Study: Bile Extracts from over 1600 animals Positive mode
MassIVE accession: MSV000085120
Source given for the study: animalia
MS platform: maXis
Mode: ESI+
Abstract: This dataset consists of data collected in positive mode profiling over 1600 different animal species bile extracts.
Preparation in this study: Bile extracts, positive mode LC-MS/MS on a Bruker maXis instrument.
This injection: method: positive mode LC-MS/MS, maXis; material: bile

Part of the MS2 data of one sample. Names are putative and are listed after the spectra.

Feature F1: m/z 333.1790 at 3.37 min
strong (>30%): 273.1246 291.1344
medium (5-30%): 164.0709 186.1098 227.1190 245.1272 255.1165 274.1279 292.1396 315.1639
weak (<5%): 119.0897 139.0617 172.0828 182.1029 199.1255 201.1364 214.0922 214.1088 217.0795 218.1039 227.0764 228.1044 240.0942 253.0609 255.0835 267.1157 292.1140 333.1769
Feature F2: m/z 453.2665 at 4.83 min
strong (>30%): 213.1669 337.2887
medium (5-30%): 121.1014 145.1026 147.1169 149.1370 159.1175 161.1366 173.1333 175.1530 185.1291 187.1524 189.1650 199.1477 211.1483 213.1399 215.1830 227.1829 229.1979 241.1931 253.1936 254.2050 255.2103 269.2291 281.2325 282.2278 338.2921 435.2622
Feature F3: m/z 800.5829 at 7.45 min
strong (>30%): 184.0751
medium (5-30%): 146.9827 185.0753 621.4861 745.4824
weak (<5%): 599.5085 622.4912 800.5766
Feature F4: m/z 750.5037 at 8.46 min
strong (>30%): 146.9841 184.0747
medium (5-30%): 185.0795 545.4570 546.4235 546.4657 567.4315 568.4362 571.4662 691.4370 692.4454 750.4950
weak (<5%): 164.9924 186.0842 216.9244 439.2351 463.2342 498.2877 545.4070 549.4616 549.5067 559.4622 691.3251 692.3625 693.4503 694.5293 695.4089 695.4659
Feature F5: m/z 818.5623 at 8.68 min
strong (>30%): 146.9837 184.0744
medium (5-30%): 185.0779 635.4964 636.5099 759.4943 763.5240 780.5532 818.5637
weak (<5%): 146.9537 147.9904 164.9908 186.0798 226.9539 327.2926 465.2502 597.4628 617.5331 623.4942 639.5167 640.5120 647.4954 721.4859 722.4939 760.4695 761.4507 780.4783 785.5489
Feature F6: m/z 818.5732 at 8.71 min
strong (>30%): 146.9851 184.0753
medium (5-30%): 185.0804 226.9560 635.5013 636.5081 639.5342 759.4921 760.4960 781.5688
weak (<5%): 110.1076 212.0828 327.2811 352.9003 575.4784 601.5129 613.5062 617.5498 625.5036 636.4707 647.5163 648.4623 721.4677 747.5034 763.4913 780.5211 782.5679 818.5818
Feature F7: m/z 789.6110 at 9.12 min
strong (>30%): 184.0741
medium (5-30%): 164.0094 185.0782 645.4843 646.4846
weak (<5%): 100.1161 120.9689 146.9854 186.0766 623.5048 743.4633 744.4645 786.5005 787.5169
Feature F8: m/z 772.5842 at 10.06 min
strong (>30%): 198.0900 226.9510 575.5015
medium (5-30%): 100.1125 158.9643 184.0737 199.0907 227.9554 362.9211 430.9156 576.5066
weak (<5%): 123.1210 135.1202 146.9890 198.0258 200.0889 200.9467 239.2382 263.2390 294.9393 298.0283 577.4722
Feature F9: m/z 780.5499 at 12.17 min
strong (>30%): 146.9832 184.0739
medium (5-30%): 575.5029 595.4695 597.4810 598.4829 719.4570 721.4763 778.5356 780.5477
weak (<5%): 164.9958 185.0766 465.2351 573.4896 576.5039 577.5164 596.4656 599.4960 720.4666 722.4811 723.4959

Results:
F1 (333.1790): C18H25N2O4+; most likely C18H24N2O4 as [M+H]+. No structure assigned.
F2 (453.2665): Fragment formulas: 337.2887 C22H41S+, 255.2103 C19H27+, 227.1829 C14H27S+, 213.1669 C13H25S+. C25H41O5S+; most likely C25H44O7S as [M+H-2H2O]+. No structure assigned. Class: Steroids and steroid derivatives.
Chance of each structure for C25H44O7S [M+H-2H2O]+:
CC(CCC(C)C1CCC2C3C(O)CC4CC(O)CCC4(C)C3CC(O)C12C)OS(=O)(=O)O (in silico) (16%)
none of these (84%)
F3 (800.5829): C44H83NO9P+; most likely C44H82NO9P as [M+H]+. No structure assigned.
F4 (750.5037): The ion is C40H74NNaO8P+. Class: Glycerophospholipids.
F5 (818.5623): Fragments: 759.4943 C42H73NaO8P+, 146.9837 C4H4O4P+. The ion is C45H82NNaO8P+. Class: Glycerophospholipids.
F6 (818.5732): Peaks explained: 781.5688 C45H82O8P+, 759.4921 C42H73NaO8P+, 184.0753 C12H10NO+, 146.9851 C4H4O4P+. The ion is C45H82NNaO8P+. Class: Glycerophospholipids.
F7 (789.6110): Tentative composition C43H86N2O8P+.
F8 (772.5842): Assigned ions: 575.5015 C37H67O4+, 100.1125 C6H14N+. C43H83NO8P+; most likely C43H82NO8P as [M+H]+. No structure assigned. Class: Glycerophospholipids.
F9 (780.5499): C44H79NO8P+; most likely C44H78NO8P as [M+H]+. No structure assigned. Class: Glycerophospholipids.
